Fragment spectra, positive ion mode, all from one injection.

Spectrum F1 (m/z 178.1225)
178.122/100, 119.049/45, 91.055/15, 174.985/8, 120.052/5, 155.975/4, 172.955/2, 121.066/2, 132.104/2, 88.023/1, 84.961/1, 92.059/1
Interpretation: Ion formula C11H16NO+; adduct and structure open. Observed at 120 s.
Assigned peaks: 178.122 = C11H16NO+ (precursor); 121.066 = C8H9O+ (C3H7N lost); 119.049 = C8H7O+ (C3H9N lost); 91.055 = C7H7+ (C4H9NO lost)

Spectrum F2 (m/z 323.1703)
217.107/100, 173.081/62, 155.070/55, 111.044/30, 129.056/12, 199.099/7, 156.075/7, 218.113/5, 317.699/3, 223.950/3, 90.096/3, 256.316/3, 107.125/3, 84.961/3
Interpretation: Ion formula C14H27O8+; adduct and structure open. Class: Fatty Acyls. Observed at 121 s.
Assigned peaks: 217.107 = C10H17O5+; 173.081 = C8H13O4+; 155.070 = C8H11O3+; 129.056 = C6H9O3+; 111.044 = C6H7O2+

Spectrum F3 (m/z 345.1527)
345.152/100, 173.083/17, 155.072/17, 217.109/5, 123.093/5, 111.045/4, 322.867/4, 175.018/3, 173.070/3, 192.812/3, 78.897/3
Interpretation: Ion formula C14H26NaO8+; adduct and structure open. Another ion of the same compound would help confirm this. Observed at 122 s.
Assigned peaks: 345.152 = C14H26NaO8+ (precursor); 217.109 = C10H17O5+; 173.083 = C8H13O4+; 155.072 = C8H11O3+; 111.045 = C6H7O2+

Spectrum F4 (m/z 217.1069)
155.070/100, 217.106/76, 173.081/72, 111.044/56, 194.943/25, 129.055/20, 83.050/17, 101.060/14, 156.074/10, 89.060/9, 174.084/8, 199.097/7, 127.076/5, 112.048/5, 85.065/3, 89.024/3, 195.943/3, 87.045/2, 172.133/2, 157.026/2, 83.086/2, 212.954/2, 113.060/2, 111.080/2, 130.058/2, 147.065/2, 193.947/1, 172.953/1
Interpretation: Ion formula C10H17O5+; adduct and structure open. Observed at 123 s.
Assigned peaks: 217.106 = C10H17O5+ (precursor); 199.097 = C10H15O4+ (H2O lost); 173.081 = C8H13O4+ (C2H4O lost); 155.070 = C8H11O3+ (C2H6O2 lost); 129.055 = C6H9O3+ (C4H8O2 lost); 127.076 = C7H11O2+ (C3H6O3 lost); 111.044 = C6H7O2+; 101.060 = C5H9O2+; 89.060 = C4H9O2+; 83.050 = C5H7O+

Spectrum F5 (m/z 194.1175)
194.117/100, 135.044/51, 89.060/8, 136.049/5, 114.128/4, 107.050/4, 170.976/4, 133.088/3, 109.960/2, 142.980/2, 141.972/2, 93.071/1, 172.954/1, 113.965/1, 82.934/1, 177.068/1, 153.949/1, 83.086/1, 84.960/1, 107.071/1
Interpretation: Ion formula C11H16NO2+; adduct and structure open. Observed at 123 s.
Assigned peaks: 194.117 = C11H16NO2+ (precursor); 135.044 = C8H7O2+ (C3H9N lost); 107.050 = C7H7O+ (C4H9NO lost)

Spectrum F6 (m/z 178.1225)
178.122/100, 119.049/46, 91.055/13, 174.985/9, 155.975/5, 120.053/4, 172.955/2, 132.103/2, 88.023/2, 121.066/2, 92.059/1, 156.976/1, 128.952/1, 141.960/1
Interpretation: Ion formula C11H16NO+; adduct and structure open. Observed at 126 s.
Assigned peaks: 178.122 = C11H16NO+ (precursor); 119.049 = C8H7O+ (C3H9N lost); 91.055 = C7H7+ (C4H9NO lost)

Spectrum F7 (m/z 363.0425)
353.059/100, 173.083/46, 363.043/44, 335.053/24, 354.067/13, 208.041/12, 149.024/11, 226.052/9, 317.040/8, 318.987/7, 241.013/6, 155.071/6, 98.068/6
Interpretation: No confident match or formula. Observed at 126 s.

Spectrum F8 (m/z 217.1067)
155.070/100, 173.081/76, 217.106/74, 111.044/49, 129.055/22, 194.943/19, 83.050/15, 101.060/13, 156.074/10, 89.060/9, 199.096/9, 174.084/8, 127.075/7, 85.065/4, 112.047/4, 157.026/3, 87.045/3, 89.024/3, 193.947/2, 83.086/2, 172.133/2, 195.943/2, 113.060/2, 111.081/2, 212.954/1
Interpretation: Ion formula C10H17O5+; adduct and structure open. Observed at 128 s.
Assigned peaks: 217.106 = C10H17O5+ (precursor); 199.096 = C10H15O4+ (H2O lost); 173.081 = C8H13O4+ (C2H4O lost); 155.070 = C8H11O3+ (C2H6O2 lost); 129.055 = C6H9O3+ (C4H8O2 lost); 127.075 = C7H11O2+ (C3H6O3 lost); 111.044 = C6H7O2+; 101.060 = C5H9O2+; 89.060 = C4H9O2+; 83.050 = C5H7O+

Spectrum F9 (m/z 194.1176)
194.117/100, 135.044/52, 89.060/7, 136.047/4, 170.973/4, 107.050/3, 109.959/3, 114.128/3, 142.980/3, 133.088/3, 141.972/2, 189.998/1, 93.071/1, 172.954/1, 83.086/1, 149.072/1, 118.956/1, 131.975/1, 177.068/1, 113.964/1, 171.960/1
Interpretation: Ion formula C11H16NO2+; adduct and structure open. Observed at 129 s.
Assigned peaks: 194.117 = C11H16NO2+ (precursor); 135.044 = C8H7O2+ (C3H9N lost); 107.050 = C7H7O+ (C4H9NO lost)

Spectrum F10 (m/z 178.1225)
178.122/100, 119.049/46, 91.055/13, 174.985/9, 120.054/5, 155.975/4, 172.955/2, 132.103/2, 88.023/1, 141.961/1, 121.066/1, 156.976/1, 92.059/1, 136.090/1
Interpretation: Ion formula C11H16NO+; adduct and structure open. Observed at 131 s.
Assigned peaks: 178.122 = C11H16NO+ (precursor); 119.049 = C8H7O+ (C3H9N lost); 91.055 = C7H7+ (C4H9NO lost)

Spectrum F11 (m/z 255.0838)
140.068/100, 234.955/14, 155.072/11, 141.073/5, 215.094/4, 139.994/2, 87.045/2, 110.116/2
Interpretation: No annotation. Observed at 131 s.

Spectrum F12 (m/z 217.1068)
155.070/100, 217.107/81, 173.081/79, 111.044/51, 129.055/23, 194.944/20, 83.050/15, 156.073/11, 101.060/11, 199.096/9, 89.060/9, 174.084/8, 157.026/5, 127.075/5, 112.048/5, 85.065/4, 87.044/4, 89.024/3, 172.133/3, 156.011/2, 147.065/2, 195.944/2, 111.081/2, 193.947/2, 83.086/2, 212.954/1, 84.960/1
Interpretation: Ion formula C10H17O5+; adduct and structure open. Observed at 134 s.
Assigned peaks: 217.107 = C10H17O5+ (precursor); 199.096 = C10H15O4+ (H2O lost); 173.081 = C8H13O4+ (C2H4O lost); 155.070 = C8H11O3+ (C2H6O2 lost); 129.055 = C6H9O3+ (C4H8O2 lost); 127.075 = C7H11O2+ (C3H6O3 lost); 111.044 = C6H7O2+; 101.060 = C5H9O2+; 89.060 = C4H9O2+; 85.065 = C5H9O+; 83.050 = C5H7O+

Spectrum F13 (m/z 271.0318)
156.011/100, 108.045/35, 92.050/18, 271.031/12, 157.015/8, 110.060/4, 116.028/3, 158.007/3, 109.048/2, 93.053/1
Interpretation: [M+H]+ of sulfamethizole (C9H10N4O2S2); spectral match. c1(C)nnc(NS(=O)(=O)c2ccc(N)cc2)s1. Observed at 137 s.
Assigned peaks: 271.031 = C9H11N4O2S2+ (precursor); 156.011 = C6H6NO2S+ from *S(=O)(=O)c1ccc(N)cc1; 116.028 = C3H6N3S+; 108.045 = C6H6NO+; 92.050 = C6H6N+ from *c1ccc(N)cc1

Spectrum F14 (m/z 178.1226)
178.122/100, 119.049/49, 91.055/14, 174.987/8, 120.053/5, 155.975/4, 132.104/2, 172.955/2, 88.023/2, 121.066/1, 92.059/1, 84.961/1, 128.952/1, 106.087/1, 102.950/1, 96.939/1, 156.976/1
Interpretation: Ion formula C11H16NO+; adduct and structure open. Observed at 137 s.
Assigned peaks: 178.122 = C11H16NO+ (precursor); 119.049 = C8H7O+ (C3H9N lost); 91.055 = C7H7+ (C4H9NO lost)

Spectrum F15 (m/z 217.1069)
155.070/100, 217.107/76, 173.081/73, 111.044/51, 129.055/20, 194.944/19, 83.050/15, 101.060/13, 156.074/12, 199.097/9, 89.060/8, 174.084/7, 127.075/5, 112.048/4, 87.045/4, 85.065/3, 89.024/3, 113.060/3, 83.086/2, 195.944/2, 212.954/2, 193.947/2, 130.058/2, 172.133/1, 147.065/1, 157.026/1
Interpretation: Ion formula C10H17O5+; adduct and structure open. Observed at 139 s.
Assigned peaks: 217.107 = C10H17O5+ (precursor); 199.097 = C10H15O4+ (H2O lost); 173.081 = C8H13O4+ (C2H4O lost); 155.070 = C8H11O3+ (C2H6O2 lost); 129.055 = C6H9O3+ (C4H8O2 lost); 127.075 = C7H11O2+ (C3H6O3 lost); 111.044 = C6H7O2+; 101.060 = C5H9O2+; 89.060 = C4H9O2+; 83.050 = C5H7O+

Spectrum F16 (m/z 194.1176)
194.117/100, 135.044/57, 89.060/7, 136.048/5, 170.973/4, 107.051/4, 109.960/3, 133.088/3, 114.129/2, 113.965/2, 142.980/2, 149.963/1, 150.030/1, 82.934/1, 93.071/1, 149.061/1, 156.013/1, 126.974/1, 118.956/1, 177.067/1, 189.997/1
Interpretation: Ion formula C11H16NO2+; adduct and structure open. Observed at 140 s.
Assigned peaks: 194.117 = C11H16NO2+ (precursor); 135.044 = C8H7O2+ (C3H9N lost); 107.051 = C7H7O+ (C4H9NO lost)

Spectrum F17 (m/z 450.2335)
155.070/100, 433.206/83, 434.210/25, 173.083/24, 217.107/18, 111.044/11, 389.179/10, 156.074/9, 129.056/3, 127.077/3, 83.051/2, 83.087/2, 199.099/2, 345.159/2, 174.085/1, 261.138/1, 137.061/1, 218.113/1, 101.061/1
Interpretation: Ion formula C20H36NO10+; adduct and structure open. Class: Carboxylic acids and derivatives. Observed at 140 s.
Assigned peaks: 433.206 = C20H33O10+ (NH3 lost); 389.179 = C18H29O9+ (C2H7NO lost); 217.107 = C10H17O5+; 155.070 = C8H11O3+; 111.044 = C6H7O2+

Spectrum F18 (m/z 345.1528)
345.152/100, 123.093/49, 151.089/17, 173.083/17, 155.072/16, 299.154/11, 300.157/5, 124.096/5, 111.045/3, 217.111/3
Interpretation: Not annotated. Observed at 140 s.

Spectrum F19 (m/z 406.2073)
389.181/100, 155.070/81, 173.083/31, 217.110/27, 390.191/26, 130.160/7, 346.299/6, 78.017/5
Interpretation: Ion formula C18H32NO9+; adduct and structure open. Observed at 141 s.
Assigned peaks: 389.181 = C18H29O9+ (NH3 lost); 155.070 = C8H11O3+

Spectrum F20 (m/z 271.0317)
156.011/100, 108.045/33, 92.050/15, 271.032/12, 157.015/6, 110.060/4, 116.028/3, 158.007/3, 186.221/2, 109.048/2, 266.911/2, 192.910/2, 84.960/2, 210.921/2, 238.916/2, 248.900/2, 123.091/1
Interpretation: sulfamethizole, C9H10N4O2S2, [M+H]+, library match (level 2). SMILES Cc1nnc(NS(=O)(=O)c2ccc(N)cc2)s1. Observed at 142 s.
Assigned peaks: 271.032 = C9H11N4O2S2+ (precursor); 156.011 = C6H6NO2S+ from *S(=O)(=O)c1ccc(N)cc1; 116.028 = C3H6N3S+; 108.045 = C6H6NO+; 92.050 = C6H6N+ from *c1ccc(N)cc1

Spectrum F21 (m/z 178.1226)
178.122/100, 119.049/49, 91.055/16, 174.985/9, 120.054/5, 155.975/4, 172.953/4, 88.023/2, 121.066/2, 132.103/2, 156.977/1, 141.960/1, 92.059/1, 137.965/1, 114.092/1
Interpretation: Ion formula C11H16NO+; adduct and structure open. Observed at 143 s.
Assigned peaks: 178.122 = C11H16NO+ (precursor); 119.049 = C8H7O+ (C3H9N lost); 91.055 = C7H7+ (C4H9NO lost)

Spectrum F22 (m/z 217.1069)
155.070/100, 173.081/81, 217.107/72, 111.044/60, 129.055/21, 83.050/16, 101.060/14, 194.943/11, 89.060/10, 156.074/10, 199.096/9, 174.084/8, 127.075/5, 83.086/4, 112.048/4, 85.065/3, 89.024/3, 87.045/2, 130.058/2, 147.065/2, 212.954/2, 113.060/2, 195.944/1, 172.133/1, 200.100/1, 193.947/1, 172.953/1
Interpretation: Ion formula C10H17O5+; adduct and structure open. Observed at 145 s.
Assigned peaks: 217.107 = C10H17O5+ (precursor); 199.096 = C10H15O4+ (H2O lost); 173.081 = C8H13O4+ (C2H4O lost); 155.070 = C8H11O3+ (C2H6O2 lost); 129.055 = C6H9O3+ (C4H8O2 lost); 127.075 = C7H11O2+ (C3H6O3 lost); 111.044 = C6H7O2+; 101.060 = C5H9O2+; 89.060 = C4H9O2+; 83.050 = C5H7O+

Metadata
MS platform: Q Exactive
Study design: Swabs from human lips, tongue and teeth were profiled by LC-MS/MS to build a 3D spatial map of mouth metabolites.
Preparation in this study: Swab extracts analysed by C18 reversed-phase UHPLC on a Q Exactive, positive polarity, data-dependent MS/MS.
Run type: standard
Method: C18 RP-UHPLC, Q Exactive, positive mode
Title: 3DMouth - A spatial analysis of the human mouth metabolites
